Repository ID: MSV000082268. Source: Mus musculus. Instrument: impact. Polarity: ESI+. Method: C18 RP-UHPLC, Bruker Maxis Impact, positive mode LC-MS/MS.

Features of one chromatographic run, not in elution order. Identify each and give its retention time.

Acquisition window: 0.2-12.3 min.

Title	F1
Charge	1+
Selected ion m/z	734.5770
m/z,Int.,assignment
247.2464,15,
252.2705,49,
264.2687,266,C18H34N+
265.2563,90,
266.2549,21,
270.2780,31,
272.2579,95,C16H34NO2+
273.2592,20,
282.2789,715,C18H36NO+
283.2831,111,
300.2892,328,C18H38NO2+
301.2930,52,
314.2675,41,C18H36NO3+
315.2701,18,
318.3033,79,
344.2802,31,
506.4932,22,
507.4930,14,
518.4944,53,
519.4945,17,
536.5027,205,C34H66NO3+
537.5085,100,
554.5140,999,C34H68NO4+
555.5168,400,
556.5208,73,
572.5251,357,C34H70NO5+
573.5283,168,
574.5348,23,
Result: Likely formula C40H79NO10 ([M+H]+, ion C40H80NO10+). Likely class: Sphingolipids. Estimated probability 0.99. Observed at 9.4 min.

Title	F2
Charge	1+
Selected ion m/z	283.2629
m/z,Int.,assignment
67.0552,85,
69.0709,281,
79.0547,288,C6H7+
81.0696,371,C6H9+
83.0856,561,C6H11+
85.1021,98,
91.0546,106,C7H7+
93.0702,646,C7H9+
95.0856,642,C7H11+
97.0650,505,C6H9O+
97.1015,560,C7H13+
107.0852,646,C8H11+
109.1007,364,C8H13+
111.0799,238,C7H11O+
111.1157,97,C8H15+
121.1002,844,C9H13+
122.1039,92,
123.1162,157,C9H15+
125.0952,217,C8H13O+
135.1163,999,C10H15+
136.1200,131,
139.1101,237,
149.1315,643,C11H17+
153.1258,200,
163.1472,299,
177.1635,249,
191.1795,134,
247.2411,176,C18H31+ (2 H2O lost)
Result: Likely formula C18H34O2 ([M+H]+, ion C18H35O2+). Estimated probability 0.86. Observed at 8.5 min.

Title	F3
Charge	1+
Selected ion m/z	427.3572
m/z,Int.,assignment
95.0868,26,
97.0986,26,
109.1011,26,
121.0991,26,
137.0944,73,
149.0952,102,C10H13O+
150.0966,27,
157.1075,25,
163.1114,119,C11H15O+
165.0904,999,C10H13O2+
166.0944,92,
175.1092,48,
176.1160,28,
177.0911,135,C11H13O2+
178.0964,24,
187.1094,40,
189.0907,100,C12H13O2+
189.1263,36,
190.0954,33,
191.1069,240,C12H15O2+
203.1048,150,
205.1202,157,
217.1202,45,
219.1384,74,
231.1379,34,
233.1514,25,
412.3325,24,
427.3556,66,precursor
Result: Composition C29H47O2+; not identified further. Likely class: Prenol lipids. Estimated probability 0.94. Observed at 8.3 min.
Chance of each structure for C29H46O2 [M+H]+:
- CC(C)=CCCC(C)=CCCC(C)CCCC1(C)CCc2c(C)c(O)c(C)c(C)c2O1 (0.48)
- something else (0.52)

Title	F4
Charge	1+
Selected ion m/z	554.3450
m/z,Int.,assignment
88.0390,57,C3H6NO2+
95.0857,52,C7H11+
98.9837,75,H4O4P+
109.1023,46,
112.0282,31,
131.0022,69,
149.0128,112,
155.0090,162,C3H8O5P+
173.0215,138,
197.1175,155,C11H17O3+
206.1239,137,
236.0731,94,
243.1411,78,
263.2349,59,
319.1958,91,
337.2051,419,
337.2780,40,
338.2111,62,
355.2145,95,
369.3360,999,C23H45O3+
370.3405,269,
371.3444,50,
374.2568,487,
374.7610,262,
375.2634,97,C20H40O4P+
382.3350,158,
383.3351,43,
449.3021,38,
Result: Composition C26H53NO9P+; not identified further. Likely class: Glycerophospholipids. Estimated probability 0.97. Observed at 7.7 min.

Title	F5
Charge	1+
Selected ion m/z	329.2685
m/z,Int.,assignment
69.0702,112,C5H9+
79.0549,131,C6H7+
81.0703,281,C6H9+
83.0859,296,C6H11+
93.0704,331,C7H9+
95.0848,453,C7H11+
97.0647,146,C6H9O+
97.1006,254,C7H13+
107.0854,415,C8H11+
109.1005,283,C8H13+
111.0802,151,C7H11O+
111.1161,72,C8H15+
121.1013,999,C9H13+
122.1044,85,
123.1166,229,C9H15+
125.0960,75,C8H13O+
135.1162,912,C10H15+
137.1310,323,
139.1105,166,C9H15O+
149.1314,474,C11H17+
153.1244,90,
163.1492,207,
177.1624,102,C13H21+
219.2102,709,C16H27+
220.2153,75,
237.2211,731,C16H29O+ (C3H8O3 lost)
238.2225,111,
311.2578,390,C19H35O3+ (H2O lost)
Result: Likely formula C19H36O4 ([M+H]+, ion C19H37O4+). Likely class: Glycerolipids. Estimated probability 0.99. Observed at 7.4 min.

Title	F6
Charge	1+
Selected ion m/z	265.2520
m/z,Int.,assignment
67.0567,120,
69.0702,224,C5H9+
79.0546,404,C6H7+
81.0704,493,C6H9+
83.0859,397,C6H11+
91.0532,135,C7H7+
93.0700,719,C7H9+
95.0856,880,C7H11+
96.0879,89,
97.0651,246,C6H9O+
97.1014,455,C7H13+
105.0685,130,
107.0854,564,C8H11+
109.1004,569,C8H13+
111.0795,155,C7H11O+
121.1010,999,C9H13+
122.1026,88,
123.1158,195,C9H15+
125.0963,90,C8H13O+
135.1172,752,C10H15+
136.1204,206,
137.1279,86,
149.1312,332,C11H17+
151.1488,94,
163.1476,191,C12H19+
177.1641,80,C13H21+ (C5H12O lost)
247.2393,321,
265.2504,432,precursor
Result: Composition C18H33O+; not identified further. Estimated probability 1.00. Observed at 8.1 min.

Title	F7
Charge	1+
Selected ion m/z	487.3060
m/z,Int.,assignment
95.0858,40,C7H11+
107.0860,33,
109.1010,44,C8H13+
121.1017,37,
123.1164,67,C9H15+
135.1157,40,
151.0742,50,C9H11O2+
151.1102,37,
154.0601,49,
169.0854,45,C9H13O3+
181.0846,56,C10H13O3+
182.0567,38,
191.0700,44,C11H11O3+
195.1004,50,C11H15O3+
197.0802,999,C10H13O4+
198.0840,103,
203.1061,32,
207.1003,33,
211.0966,31,
219.1011,47,C13H15O3+
221.0830,33,
221.1182,40,
223.0964,37,
231.1007,102,C14H15O3+
235.0957,69,C13H15O4+
237.1124,76,C13H17O4+
251.1274,32,
263.1292,38,
Result: Composition C29H43O6+; not identified further. Likely class: Prenol lipids. Estimated probability 1.00. Observed at 7.9 min.

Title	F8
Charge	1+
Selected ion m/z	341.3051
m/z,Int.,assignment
69.0700,40,C5H9+
71.0861,60,C5H11+
79.0556,36,
81.0703,96,C6H9+
83.0848,87,C6H11+
85.1013,124,C6H13+
89.0587,36,
93.0699,48,C7H9+
95.0848,158,C7H11+
97.0655,47,C6H9O+
97.1000,52,C7H13+
103.0748,67,C5H11O2+
107.0864,38,
109.1016,166,C8H13+
121.1008,45,C9H13+
123.1140,57,
135.1171,50,C10H15+
185.0122,45,
189.0065,37,
201.1780,40,
267.2688,36,
280.2600,35,
284.2941,35,
285.2794,118,
286.2793,33,
298.2731,83,
303.2834,36,
341.3041,999,precursor
Result: Composition C21H41O3+; not identified further. Estimated probability 0.99. Observed at 8.5 min.

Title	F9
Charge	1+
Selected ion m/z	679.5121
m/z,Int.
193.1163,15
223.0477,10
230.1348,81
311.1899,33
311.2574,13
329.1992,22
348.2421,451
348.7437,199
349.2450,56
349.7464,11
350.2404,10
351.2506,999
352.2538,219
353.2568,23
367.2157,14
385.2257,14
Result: [2M+Na]+ of MG 16:1, C19H36O4. This ion alone may not settle the call. Estimated probability 0.91. Observed at 7.4 min.

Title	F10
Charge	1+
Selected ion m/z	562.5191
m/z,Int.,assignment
135.1136,23,
252.2676,157,C17H34N+
253.2728,40,
264.2686,999,C18H34N+
265.2715,182,
276.8506,23,
282.2783,179,C18H36NO+
283.2849,41,
526.4995,28,
544.5059,55,C36H66NO2+ (H2O lost)
545.5150,26,
559.3857,20,
560.4299,25,
Result: Level 3: Cer 18:1;O2/18:2 | C36H67NO3 | [M+H]+. Observed at 10.5 min.

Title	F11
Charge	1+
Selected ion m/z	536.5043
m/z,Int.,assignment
250.2525,112,C17H32N+
251.2571,26,
252.2676,38,
262.2522,999,C18H32N+
263.2552,220,
264.2679,422,C18H34N+
265.2723,93,
280.2642,197,
281.2645,57,
282.2798,112,
283.2824,42,
318.7925,69,
319.7938,22,
334.8136,22,
336.8022,95,
354.8130,43,
363.7894,37,
381.8004,114,
408.7923,55,
424.8018,22,
426.7989,111,
444.8105,26,
453.7896,37,
471.7966,33,
488.4853,27,
489.8100,51,
518.4978,46,
519.4966,23,
Result: Fragments are those of a ceramide. Mass fits Cer 34:2;O2, C34H65NO3, as [M+H]+. Observed at 10.3 min.

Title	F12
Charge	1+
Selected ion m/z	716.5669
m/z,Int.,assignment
149.1379,11,
252.2684,254,C17H34N+
253.2700,49,
254.2475,22,
264.2681,999,C18H34N+
265.2706,224,
266.2784,26,
272.2561,58,
273.2602,13,
282.2791,142,C18H36NO+
283.2802,34,
296.2592,11,
506.4893,93,C33H64NO2+
507.4949,28,
508.4935,12,
518.4925,302,C34H64NO2+
519.4973,106,
520.5055,65,C34H66NO2+
521.5013,16,
536.5054,168,
537.5096,72,
538.5148,14,
698.5557,71,C40H76NO8+ (H2O lost)
699.5565,33,
700.5812,12,
Result: Likely formula C40H77NO9 ([M+H]+, ion C40H78NO9+). Likely class: Sphingolipids. Estimated probability 1.00. Observed at 9.7 min.

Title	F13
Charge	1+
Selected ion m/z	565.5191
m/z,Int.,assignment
81.0703,67,C6H9+
83.0854,100,C6H11+
95.0863,136,
97.1013,153,C7H13+
109.1012,128,C8H13+
111.0798,65,C7H11O+
111.1163,79,C8H15+
121.1007,210,C9H13+
123.1164,96,C9H15+
125.0952,115,C8H13O+
135.1162,281,C10H15+
137.1307,64,
139.1111,133,C9H15O+
149.1314,207,C11H17+
153.1269,157,C10H17O+
163.1481,174,C12H19+
165.1621,66,
167.1425,95,C11H19O+
177.1626,108,C13H21+
181.1584,71,C12H21O+
191.1792,71,C14H23+
195.1750,84,
247.2421,499,C18H31+
248.2444,101,
265.2518,999,C18H33O+
266.2556,213,
283.2625,137,C18H35O2+
529.4971,104,C36H65O2+ (2 H2O lost)
Result: Composition C36H69O4+; not identified further. Likely class: Fatty Acyls. Estimated probability 1.00. Observed at 8.6 min.

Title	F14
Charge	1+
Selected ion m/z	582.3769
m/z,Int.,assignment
85.1007,13,
88.0396,51,C3H6NO2+
95.0842,11,
98.9847,43,H4O4P+
106.0489,35,
109.1004,11,
155.0089,155,
173.0203,97,C3H10O6P+
242.0406,13,
323.3307,31,
397.3676,999,C25H49O3+
398.3714,322,
399.3716,32,
410.3642,158,
411.3653,56,
477.3345,31,
478.3340,17,
558.0157,18,
579.3759,13,
Result: Composition C28H57NO9P+; not identified further. Estimated probability 0.99. Observed at 8.4 min.

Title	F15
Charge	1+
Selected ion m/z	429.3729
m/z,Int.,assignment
135.0799,34,
136.0874,19,
137.0957,73,C9H13O+
139.0743,31,
149.0953,109,C10H13O+
151.0751,23,
159.1161,23,
163.1111,135,C11H15O+
164.0828,84,
165.0905,999,C10H13O2+
166.0941,105,
173.1320,27,
175.1114,42,C12H15O+
177.0903,161,C11H13O2+
177.1274,33,
178.0945,24,
187.1110,28,
191.1057,160,C12H15O2+
201.1271,30,
205.1215,165,C13H17O2+
206.1252,19,
215.1420,20,
219.1368,77,C14H19O2+
233.1528,43,C15H21O2+
247.1688,25,
289.2150,21,
303.2310,23,
429.3726,128,precursor
Result: Composition C29H49O2+; not identified further. Likely class: Prenol lipids. Estimated probability 0.96. Observed at 10.6 min.

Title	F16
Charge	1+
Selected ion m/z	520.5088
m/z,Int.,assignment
252.2685,117,C17H34N+
253.2740,34,
256.2696,16,
264.2681,999,C18H34N+
265.2712,254,
266.2741,28,
282.2788,165,C18H36NO+
283.2820,30,
517.3698,30,
520.5102,27,precursor
Result: ceramide; Cer 18:1;O2/16:0; C34H67NO3; [M+H-H2O]+. Observed at 10.9 min.

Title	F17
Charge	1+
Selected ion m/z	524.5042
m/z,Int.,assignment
238.2511,77,C16H32N+
239.2536,33,
250.2525,999,C17H32N+
251.2556,237,
252.2680,46,C17H34N+
264.2672,200,C18H34N+
265.2739,28,
268.2620,155,C17H34NO+
269.2650,57,
278.8502,23,
Result: Likely formula C33H65NO3 ([M+H]+, ion C33H66NO3+). Likely class: Sphingolipids. Estimated probability 1.00. Observed at 10.6 min.

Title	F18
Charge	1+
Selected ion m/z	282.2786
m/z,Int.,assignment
69.0704,340,C5H9+
79.0557,220,
81.0709,476,
83.0852,397,C6H11+
91.0546,336,C7H7+
93.0697,424,C7H9+
95.0855,999,C7H11+
97.0641,276,C6H9O+
97.1010,464,C7H13+
105.0699,276,C8H9+
107.0842,519,C8H11+
109.1006,641,C8H13+
111.0806,240,C7H11O+
111.1155,175,C8H15+
114.0931,153,
119.0844,385,C9H11+
121.0999,512,C9H13+
123.0794,175,C8H11O+
123.1155,326,C9H15+
133.1004,767,C10H13+
135.1159,471,C10H15+
137.1323,193,C10H17+
147.1167,437,C11H15+
149.1318,398,C11H17+
161.1302,270,
175.1461,219,
245.2249,174,
282.2788,187,precursor
Result: Composition C18H36NO+; not identified further. Estimated probability 0.95. Observed at 8.1 min.
